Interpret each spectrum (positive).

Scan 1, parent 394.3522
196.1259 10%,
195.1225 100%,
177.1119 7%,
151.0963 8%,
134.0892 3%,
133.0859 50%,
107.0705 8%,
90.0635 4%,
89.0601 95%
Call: Likely formula C21H44O5 ([M+NH4]+, ion C21H48NO5+). Class: Organooxygen compounds. Elutes at 6.2 min.
Chance of each structure for C21H44O5 [M+NH4]+: 0.13 2-[2-[2-(2-tridecoxyethoxy)ethoxy]ethoxy]ethanol, CCCCCCCCCCCCCOCCOCCOCCOCCO; 0.06 2-[2-[2-(2-tridecan-7-yloxyethoxy)ethoxy]ethoxy]ethanol, CCCCCCC(CCCCCC)OCCOCCOCCOCCO; 0.04 CCCCCCCCCCCC(C)OCCOCCOCCOCCO (in silico); 0.77 none of these
Peak assignments: 107.0705: C4H11O3+; 151.0963: C6H15O4+; 195.1225: C8H19O5+

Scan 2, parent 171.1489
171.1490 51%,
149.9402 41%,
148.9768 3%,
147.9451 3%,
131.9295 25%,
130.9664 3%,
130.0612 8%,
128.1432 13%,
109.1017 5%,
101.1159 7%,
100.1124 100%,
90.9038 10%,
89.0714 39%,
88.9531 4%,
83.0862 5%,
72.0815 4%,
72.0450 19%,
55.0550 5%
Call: Likely formula C9H18N2O ([M+H]+, ion C9H19N2O+). Elutes at 6.3 min.
Chance of each structure for C9H18N2O [M+H]+: 0.21 2-amino-N-cyclohexylpropanamide, CC(N)C(=O)NC1CCCCC1; 0.79 none of these
Peak assignments: 55.0550: C4H7+; 72.0450: C3H6NO+ loss of C6H13N; 72.0815: C4H10N+ loss of C5H9NO; 83.0862: C6H11+ loss of C3H8N2O; 89.0714: C3H9N2O+ loss of C6H10; 100.1124: C6H14N+ loss of C3H5NO; 109.1017: C8H13+ loss of CH6N2O; 128.1432: C8H18N+ loss of HNCO; 171.1490: C9H19N2O+ (precursor)

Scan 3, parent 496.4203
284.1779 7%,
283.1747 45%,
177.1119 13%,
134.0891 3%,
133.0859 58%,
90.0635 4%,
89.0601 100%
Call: Likely formula C26H54O7 ([M+NH4]+, ion C26H58NO7+). Class: Organooxygen compounds. Elutes at 6.5 min.
Chance of each structure for C26H54O7 [M+NH4]+: 0.30 3,6,9,12,15,18-Hexaoxadotriacontan-1-ol, CCCCCCCCCCCCCCOCCOCCOCCOCCOCCOCCO; 0.07 CCCCCCCCCCCCC(C)OCCOCCOCCOCCOCCOCCO (in silico); 0.63 none of these
Peak assignments: 283.1747: C12H27O7+

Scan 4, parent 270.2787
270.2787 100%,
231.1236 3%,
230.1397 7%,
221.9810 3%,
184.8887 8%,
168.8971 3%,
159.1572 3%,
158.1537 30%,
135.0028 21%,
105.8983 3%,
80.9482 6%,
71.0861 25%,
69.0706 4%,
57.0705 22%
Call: Likely formula C17H35NO ([M+H]+, ion C17H36NO+). Elutes at 6.6 min.
Chance of each structure for C17H35NO [M+H]+: 0.24 N,N-bis(2-ethylhexyl)formamide, CCCCC(CC)CN(C=O)CC(CC)CCCC; 0.06 N-octylnonanamide, CCCCCCCCNC(=O)CCCCCCCC; 0.04 N,N-dioctylformamide, CCCCCCCCN(C=O)CCCCCCCC; 0.66 none of these
Peak assignments: 57.0705: C4H9+; 69.0706: C5H9+; 71.0861: C5H11+; 158.1537: C9H20NO+; 270.2787: C17H36NO+ (precursor)

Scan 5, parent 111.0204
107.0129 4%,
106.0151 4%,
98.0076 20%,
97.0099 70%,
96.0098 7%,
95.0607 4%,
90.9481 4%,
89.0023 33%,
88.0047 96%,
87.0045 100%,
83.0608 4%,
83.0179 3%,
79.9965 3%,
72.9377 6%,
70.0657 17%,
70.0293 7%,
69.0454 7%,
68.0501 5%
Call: No confident match or formula. Elutes at 6.7 min.

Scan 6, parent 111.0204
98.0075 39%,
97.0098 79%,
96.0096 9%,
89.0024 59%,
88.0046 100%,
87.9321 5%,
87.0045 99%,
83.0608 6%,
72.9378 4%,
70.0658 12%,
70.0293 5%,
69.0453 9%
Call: Not annotated. Elutes at 6.9 min.

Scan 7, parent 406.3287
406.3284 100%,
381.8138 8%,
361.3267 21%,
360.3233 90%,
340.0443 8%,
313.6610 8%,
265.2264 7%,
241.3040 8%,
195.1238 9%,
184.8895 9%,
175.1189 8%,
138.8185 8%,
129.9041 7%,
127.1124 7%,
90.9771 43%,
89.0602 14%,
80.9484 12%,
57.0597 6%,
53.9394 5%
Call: Likely formula C23H45NO3 ([M+Na]+, ion C23H45NNaO3+). This ion alone may not settle the call. Elutes at 7.0 min.
Peak assignments: 127.1124: C8H15O+; 360.3233: C22H43NNaO+ loss of CH2O2; 406.3284: C23H45NNaO3+ (precursor)

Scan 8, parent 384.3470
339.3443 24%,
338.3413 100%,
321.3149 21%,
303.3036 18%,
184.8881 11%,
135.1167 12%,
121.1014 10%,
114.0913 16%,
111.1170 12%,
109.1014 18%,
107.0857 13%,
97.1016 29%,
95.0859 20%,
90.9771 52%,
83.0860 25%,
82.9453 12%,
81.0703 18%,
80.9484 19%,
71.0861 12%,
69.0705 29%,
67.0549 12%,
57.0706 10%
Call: Likely formula C23H45NO3 ([M+H]+, ion C23H46NO3+). Elutes at 7.0 min.
Peak assignments: 57.0706: C4H9+; 67.0549: C5H7+; 69.0705: C5H9+; 71.0861: C5H11+; 81.0703: C6H9+; 83.0860: C6H11+; 95.0859: C7H11+; 97.1016: C7H13+; 107.0857: C8H11+; 109.1014: C8H13+; 111.1170: C8H15+; 114.0913: C6H12NO+; 121.1014: C9H13+; 135.1167: C10H15+; 321.3149: C22H41O+ loss of CH5NO2; 338.3413: C22H44NO+ loss of CH2O2

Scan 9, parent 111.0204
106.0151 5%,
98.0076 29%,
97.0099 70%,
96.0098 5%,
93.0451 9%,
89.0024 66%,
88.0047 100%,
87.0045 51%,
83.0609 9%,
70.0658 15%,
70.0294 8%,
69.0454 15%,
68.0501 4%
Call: Unknown. Elutes at 7.1 min.

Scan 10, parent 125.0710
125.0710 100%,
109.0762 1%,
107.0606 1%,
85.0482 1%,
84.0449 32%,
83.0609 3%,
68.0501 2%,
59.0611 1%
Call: The ion is C6H9N2O+. Elutes at 7.2 min.
Peak assignments: 68.0501: C4H6N+ loss of C2H3NO; 83.0609: C4H7N2+ loss of C2H2O; 84.0449: C4H6NO+ loss of C2H3N; 107.0606: C6H7N2+ loss of H2O; 125.0710: C6H9N2O+ (precursor)

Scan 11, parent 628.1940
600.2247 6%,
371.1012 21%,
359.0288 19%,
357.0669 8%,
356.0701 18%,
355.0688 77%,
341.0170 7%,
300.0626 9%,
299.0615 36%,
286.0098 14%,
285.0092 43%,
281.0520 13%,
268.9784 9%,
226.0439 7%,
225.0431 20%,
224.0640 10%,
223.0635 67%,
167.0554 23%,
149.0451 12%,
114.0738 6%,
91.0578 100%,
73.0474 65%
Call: No annotation. Elutes at 7.3 min.

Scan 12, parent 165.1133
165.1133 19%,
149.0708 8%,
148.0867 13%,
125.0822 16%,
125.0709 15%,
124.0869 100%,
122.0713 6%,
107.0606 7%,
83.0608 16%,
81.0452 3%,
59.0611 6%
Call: The ion is C8H13N4+. Elutes at 7.3 min.
Peak assignments: 59.0611: C2H7N2+; 83.0608: C4H7N2+ loss of C4H6N2; 107.0606: C6H7N2+ loss of C2H6N2; 122.0713: C6H8N3+ loss of C2H5N; 124.0869: C6H10N3+ loss of C2H3N; 125.0822: C5H9N4+ loss of C3H4; 148.0867: C8H10N3+ loss of NH3; 165.1133: C8H13N4+ (precursor)

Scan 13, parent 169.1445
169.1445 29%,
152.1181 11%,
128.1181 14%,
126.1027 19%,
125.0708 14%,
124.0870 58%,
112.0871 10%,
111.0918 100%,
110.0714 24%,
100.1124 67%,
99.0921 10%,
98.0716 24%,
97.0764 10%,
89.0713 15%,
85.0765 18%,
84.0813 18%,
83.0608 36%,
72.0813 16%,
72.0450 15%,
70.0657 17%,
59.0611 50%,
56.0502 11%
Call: The ion is C8H17N4+. Elutes at 7.3 min.
Peak assignments: 56.0502: C3H6N+; 59.0611: C2H7N2+; 70.0657: C4H8N+ loss of C4H9N3; 72.0813: C4H10N+ loss of C4H7N3; 83.0608: C4H7N2+ loss of C4H10N2; 84.0813: C5H10N+ loss of C3H7N3; 85.0765: C4H9N2+ loss of C4H8N2; 97.0764: C5H9N2+ loss of C3H8N2; 98.0716: C4H8N3+ loss of C4H9N; 99.0921: C5H11N2+ loss of C3H6N2; 100.1124: C6H14N+ loss of C2H3N3; 110.0714: C5H8N3+ loss of C3H9N; 111.0918: C6H11N2+ loss of C2H6N2; 112.0871: C5H10N3+ loss of C3H7N; 124.0870: C6H10N3+ loss of C2H7N; 126.1027: C6H12N3+ loss of C2H5N; 128.1181: C6H14N3+ loss of C2H3N; 152.1181: C8H14N3+ loss of NH3; 169.1445: C8H17N4+ (precursor)

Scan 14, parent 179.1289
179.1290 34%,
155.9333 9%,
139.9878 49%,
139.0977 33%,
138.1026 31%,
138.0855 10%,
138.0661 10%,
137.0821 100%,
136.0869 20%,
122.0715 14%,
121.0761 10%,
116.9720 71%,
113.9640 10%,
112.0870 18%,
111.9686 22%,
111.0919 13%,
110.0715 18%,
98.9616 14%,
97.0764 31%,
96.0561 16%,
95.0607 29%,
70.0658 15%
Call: The ion is C9H15N4+. Elutes at 7.4 min.
Peak assignments: 70.0658: C4H8N+; 95.0607: C5H7N2+ loss of C4H8N2; 96.0561: C4H6N3+ loss of C5H9N; 97.0764: C5H9N2+ loss of C4H6N2; 110.0715: C5H8N3+ loss of C4H7N; 111.0919: C6H11N2+ loss of C3H4N2; 112.0870: C5H10N3+ loss of C4H5N; 121.0761: C7H9N2+ loss of C2H6N2; 122.0715: C6H8N3+ loss of C3H7N; 136.0869: C7H10N3+ loss of C2H5N; 137.0821: C6H9N4+ loss of C3H6; 138.1026: C7H12N3+ loss of C2H3N; 139.0977: C6H11N4+ loss of C3H4; 179.1290: C9H15N4+ (precursor)

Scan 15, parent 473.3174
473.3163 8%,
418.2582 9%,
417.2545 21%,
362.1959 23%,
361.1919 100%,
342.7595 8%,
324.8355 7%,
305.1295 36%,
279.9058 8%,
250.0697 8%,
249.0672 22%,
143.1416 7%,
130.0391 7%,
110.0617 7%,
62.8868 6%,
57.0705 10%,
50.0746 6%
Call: Likely formula C29H45O3P ([M+H]+, ion C29H46O3P+). Class: Benzene and substituted derivatives. Elutes at 7.4 min.
Chance of each structure for C29H45O3P [M+H]+: 0.25 CC(C)(C)c1ccc(OP(C)(=O)Oc2ccc(C(C)(C)C)cc2C(C)(C)C)c(C(C)(C)C)c1; 0.14 bis(2,4-ditert-butylphenyl) methyl phosphite, COP(Oc1ccc(C(C)(C)C)cc1C(C)(C)C)Oc1ccc(C(C)(C)C)cc1C(C)(C)C; 0.11 Cc1cc(C(C)(C)C)c(OP(O)Oc2ccc(C(C)(C)C)cc2C(C)(C)C)c(C(C)(C)C)c1; 0.50 none of these
Peak assignments: 57.0705: C4H9+; 249.0672: C13H14O3P+; 305.1295: C17H22O3P+; 361.1919: C21H30O3P+; 417.2545: C25H38O3P+ loss of C4H8; 473.3163: C29H46O3P+ (precursor)

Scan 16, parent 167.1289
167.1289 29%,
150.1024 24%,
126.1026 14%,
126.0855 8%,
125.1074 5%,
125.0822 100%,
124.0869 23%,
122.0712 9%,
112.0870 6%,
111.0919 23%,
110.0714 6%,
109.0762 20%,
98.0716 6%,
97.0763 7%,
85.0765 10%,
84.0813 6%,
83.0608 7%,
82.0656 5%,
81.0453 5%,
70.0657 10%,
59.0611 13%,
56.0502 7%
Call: The ion is C8H15N4+. Elutes at 7.5 min.
Peak assignments: 56.0502: C3H6N+; 59.0611: C2H7N2+; 70.0657: C4H8N+ loss of C4H7N3; 81.0453: C4H5N2+ loss of C4H10N2; 82.0656: C5H8N+ loss of C3H7N3; 83.0608: C4H7N2+ loss of C4H8N2; 84.0813: C5H10N+ loss of C3H5N3; 85.0765: C4H9N2+ loss of C4H6N2; 97.0763: C5H9N2+ loss of C3H6N2; 98.0716: C4H8N3+ loss of C4H7N; 109.0762: C6H9N2+ loss of C2H6N2; 110.0714: C5H8N3+ loss of C3H7N; 111.0919: C6H11N2+ loss of C2H4N2; 112.0870: C5H10N3+ loss of C3H5N; 122.0712: C6H8N3+ loss of C2H7N; 124.0869: C6H10N3+ loss of C2H5N; 125.0822: C5H9N4+ loss of C3H6; 125.1074: C7H13N2+ loss of CH2N2; 126.1026: C6H12N3+ loss of C2H3N; 150.1024: C8H12N3+ loss of NH3; 167.1289: C8H15N4+ (precursor)

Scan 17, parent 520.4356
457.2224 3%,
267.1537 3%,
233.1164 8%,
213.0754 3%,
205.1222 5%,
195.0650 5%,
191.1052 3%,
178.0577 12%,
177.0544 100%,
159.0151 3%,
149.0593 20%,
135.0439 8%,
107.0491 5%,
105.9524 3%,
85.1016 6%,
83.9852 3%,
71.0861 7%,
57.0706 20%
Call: Likely formula C32H54O4 ([M+NH4]+, ion C32H58NO4+). Elutes at 7.5 min.
Peak assignments: 57.0706: C4H9+; 71.0861: C5H11+; 85.1016: C6H13+; 107.0491: C7H7O+; 135.0439: C8H7O2+; 149.0593: C9H9O2+; 177.0544: C10H9O3+; 195.0650: C10H11O4+; 205.1222: C13H17O2+; 233.1164: C14H17O3+

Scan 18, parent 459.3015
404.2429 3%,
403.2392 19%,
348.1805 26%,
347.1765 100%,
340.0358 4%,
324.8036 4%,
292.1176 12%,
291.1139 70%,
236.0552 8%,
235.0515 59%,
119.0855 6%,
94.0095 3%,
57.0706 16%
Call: Likely formula C28H43O3P ([M+H]+, ion C28H44O3P+). Class: Benzene and substituted derivatives. Elutes at 7.5 min.
Chance of each structure for C28H43O3P [M+H]+: 0.49 bis(2,4-ditert-butylphenyl) hydrogen phosphite, CC(C)(C)c1ccc(OP(O)Oc2ccc(C(C)(C)C)cc2C(C)(C)C)c(C(C)(C)C)c1; 0.03 bis(3,5-ditert-butylphenyl) hydrogen phosphite, CC(C)(C)c1cc(OP(O)Oc2cc(C(C)(C)C)cc(C(C)(C)C)c2)cc(C(C)(C)C)c1; 0.03 bis(3,4-ditert-butylphenyl) hydrogen phosphite, CC(C)(C)c1ccc(OP(O)Oc2ccc(C(C)(C)C)c(C(C)(C)C)c2)cc1C(C)(C)C; 0.45 none of these
Peak assignments: 57.0706: C4H9+; 119.0855: C9H11+; 235.0515: C12H12O3P+; 291.1139: C16H20O3P+; 347.1765: C20H28O3P+; 403.2392: C24H36O3P+ loss of C4H8

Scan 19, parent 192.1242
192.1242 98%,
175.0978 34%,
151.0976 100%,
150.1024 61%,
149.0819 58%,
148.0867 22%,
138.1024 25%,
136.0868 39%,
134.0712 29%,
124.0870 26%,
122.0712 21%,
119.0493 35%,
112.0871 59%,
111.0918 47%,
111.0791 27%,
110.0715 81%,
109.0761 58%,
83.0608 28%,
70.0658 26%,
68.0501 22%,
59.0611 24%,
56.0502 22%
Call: The ion is C9H14N5+. Elutes at 7.5 min.
Peak assignments: 56.0502: C3H6N+; 59.0611: C2H7N2+; 68.0501: C4H6N+; 70.0658: C4H8N+; 83.0608: C4H7N2+; 109.0761: C6H9N2+ loss of C3H5N3; 110.0715: C5H8N3+ loss of C4H6N2; 111.0918: C6H11N2+ loss of C3H3N3; 112.0871: C5H10N3+ loss of C4H4N2; 122.0712: C6H8N3+ loss of C3H6N2; 124.0870: C6H10N3+ loss of C3H4N2; 134.0712: C7H8N3+ loss of C2H6N2; 136.0868: C7H10N3+ loss of C2H4N2; 138.1024: C7H12N3+ loss of C2H2N2; 148.0867: C8H10N3+ loss of CH4N2; 149.0819: C7H9N4+ loss of C2H5N; 150.1024: C8H12N3+ loss of CH2N2; 151.0976: C7H11N4+ loss of C2H3N; 175.0978: C9H11N4+ loss of NH3; 192.1242: C9H14N5+ (precursor)

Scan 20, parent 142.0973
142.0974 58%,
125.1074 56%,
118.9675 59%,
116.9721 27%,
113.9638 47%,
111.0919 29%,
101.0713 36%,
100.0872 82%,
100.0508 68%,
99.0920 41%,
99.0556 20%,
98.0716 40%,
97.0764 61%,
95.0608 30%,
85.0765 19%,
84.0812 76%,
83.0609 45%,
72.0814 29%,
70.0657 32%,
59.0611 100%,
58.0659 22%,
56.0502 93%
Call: The ion is C6H12N3O+. Elutes at 7.5 min.
Peak assignments: 56.0502: C3H6N+ loss of C3H6N2O; 58.0659: C3H8N+ loss of C3H4N2O; 59.0611: C2H7N2+ loss of C4H5NO; 70.0657: C4H8N+ loss of C2H4N2O; 72.0814: C4H10N+ loss of C2H2N2O; 83.0609: C4H7N2+ loss of C2H5NO; 84.0812: C5H10N+ loss of CH2N2O; 85.0765: C4H9N2+ loss of C2H3NO; 95.0608: C5H7N2+ loss of CH5NO; 97.0764: C5H9N2+ loss of CH3NO; 98.0716: C4H8N3+ loss of C2H4O; 99.0556: C4H7N2O+ loss of C2H5N; 99.0920: C5H11N2+ loss of HNCO; 100.0508: C3H6N3O+ loss of C3H6; 100.0872: C4H10N3+ loss of C2H2O; 101.0713: C4H9N2O+ loss of C2H3N; 142.0974: C6H12N3O+ (precursor)

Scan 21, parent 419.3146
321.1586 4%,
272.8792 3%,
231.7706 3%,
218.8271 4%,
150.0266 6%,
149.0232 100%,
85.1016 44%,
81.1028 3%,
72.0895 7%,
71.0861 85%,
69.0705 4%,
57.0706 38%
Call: No annotation. Elutes at 7.5 min.

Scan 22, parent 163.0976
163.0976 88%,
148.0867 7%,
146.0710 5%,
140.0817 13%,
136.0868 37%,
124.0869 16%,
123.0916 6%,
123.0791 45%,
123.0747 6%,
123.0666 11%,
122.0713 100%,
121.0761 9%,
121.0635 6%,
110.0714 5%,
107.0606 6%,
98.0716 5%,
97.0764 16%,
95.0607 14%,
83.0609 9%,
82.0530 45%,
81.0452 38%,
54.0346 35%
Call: The ion is C8H11N4+. Elutes at 7.6 min.
Peak assignments: 54.0346: C3H4N+; 81.0452: C4H5N2+ loss of C4H6N2; 83.0609: C4H7N2+ loss of C4H4N2; 95.0607: C5H7N2+ loss of C3H4N2; 97.0764: C5H9N2+ loss of C3H2N2; 98.0716: C4H8N3+ loss of C4H3N; 107.0606: C6H7N2+ loss of C2H4N2; 110.0714: C5H8N3+ loss of C3H3N; 121.0761: C7H9N2+ loss of CH2N2; 122.0713: C6H8N3+ loss of C2H3N; 123.0666: C5H7N4+ loss of C3H4; 123.0791: C6H9N3+•; 123.0916: C7H11N2+ loss of CN2; 124.0869: C6H10N3+ loss of C2HN; 136.0868: C7H10N3+ loss of HCN; 146.0710: C8H8N3+ loss of NH3; 163.0976: C8H11N4+ (precursor)

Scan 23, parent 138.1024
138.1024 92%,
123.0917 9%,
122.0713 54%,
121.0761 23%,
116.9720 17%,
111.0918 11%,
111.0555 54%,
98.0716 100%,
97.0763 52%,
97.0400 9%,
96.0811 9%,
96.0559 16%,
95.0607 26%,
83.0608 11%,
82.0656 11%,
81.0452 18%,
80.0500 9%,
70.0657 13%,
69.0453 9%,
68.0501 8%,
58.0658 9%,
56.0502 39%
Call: The ion is C7H12N3+. Elutes at 7.6 min.
Peak assignments: 56.0502: C3H6N+ loss of C4H6N2; 58.0658: C3H8N+ loss of C4H4N2; 68.0501: C4H6N+ loss of C3H6N2; 69.0453: C3H5N2+ loss of C4H7N; 70.0657: C4H8N+ loss of C3H4N2; 80.0500: C5H6N+ loss of C2H6N2; 81.0452: C4H5N2+ loss of C3H7N; 82.0656: C5H8N+ loss of C2H4N2; 83.0608: C4H7N2+ loss of C3H5N; 95.0607: C5H7N2+ loss of C2H5N; 96.0559: C4H6N3+ loss of C3H6; 96.0811: C6H10N+ loss of CH2N2; 97.0763: C5H9N2+ loss of C2H3N; 98.0716: C4H8N3+ loss of C3H4; 111.0918: C6H11N2+ loss of HCN; 121.0761: C7H9N2+ loss of NH3; 122.0713: C6H8N3+ loss of CH4; 138.1024: C7H12N3+ (precursor)

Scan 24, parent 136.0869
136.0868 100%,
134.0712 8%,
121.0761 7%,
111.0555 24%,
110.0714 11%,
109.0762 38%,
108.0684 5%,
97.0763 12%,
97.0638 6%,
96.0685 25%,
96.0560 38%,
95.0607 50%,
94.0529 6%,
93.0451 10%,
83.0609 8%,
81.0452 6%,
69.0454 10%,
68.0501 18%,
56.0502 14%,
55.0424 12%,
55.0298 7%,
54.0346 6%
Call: The ion is C7H10N3+. Elutes at 7.6 min.
Peak assignments: 54.0346: C3H4N+ loss of C4H6N2; 55.0298: C2H3N2+ loss of C5H7N; 56.0502: C3H6N+ loss of C4H4N2; 68.0501: C4H6N+ loss of C3H4N2; 69.0454: C3H5N2+ loss of C4H5N; 81.0452: C4H5N2+ loss of C3H5N; 83.0609: C4H7N2+ loss of C3H3N; 93.0451: C5H5N2+ loss of C2H5N; 94.0529: C5H6N2+•; 95.0607: C5H7N2+ loss of C2H3N; 96.0560: C4H6N3+ loss of C3H4; 97.0763: C5H9N2+ loss of C2HN; 108.0684: C6H8N2+•; 109.0762: C6H9N2+ loss of HCN; 110.0714: C5H8N3+ loss of C2H2; 136.0868: C7H10N3+ (precursor)

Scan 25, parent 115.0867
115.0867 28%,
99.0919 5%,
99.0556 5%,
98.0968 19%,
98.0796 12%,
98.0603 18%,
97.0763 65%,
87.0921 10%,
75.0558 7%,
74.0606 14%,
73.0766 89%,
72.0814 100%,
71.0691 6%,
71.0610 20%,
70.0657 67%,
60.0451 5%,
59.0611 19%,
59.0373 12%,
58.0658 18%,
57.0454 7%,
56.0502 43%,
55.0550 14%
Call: Likely formula C5H10N2O ([M+H]+, ion C5H11N2O+). Elutes at 7.6 min.
Peak assignments: 55.0550: C4H7+ loss of CH4N2O; 56.0502: C3H6N+ loss of C2H5NO; 57.0454: C2H5N2+ loss of C3H6O; 58.0658: C3H8N+ loss of C2H3NO; 59.0611: C2H7N2+ loss of C3H4O; 60.0451: C2H6NO+ loss of C3H5N; 70.0657: C4H8N+ loss of CH3NO; 71.0610: C3H7N2+ loss of C2H4O; 72.0814: C4H10N+ loss of HNCO; 73.0766: C3H9N2+ loss of C2H2O; 74.0606: C3H8NO+ loss of C2H3N; 75.0558: C2H7N2O+ loss of C3H4; 87.0921: C4H11N2+ loss of CO; 97.0763: C5H9N2+ loss of H2O; 98.0603: C5H8NO+ loss of NH3; 99.0556: C4H7N2O+ loss of CH4; 115.0867: C5H11N2O+ (precursor)

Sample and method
Sample origin: Homo sapiens
Mass spectrometer: Q Exactive
Sample: material: blood plasma
Dataset: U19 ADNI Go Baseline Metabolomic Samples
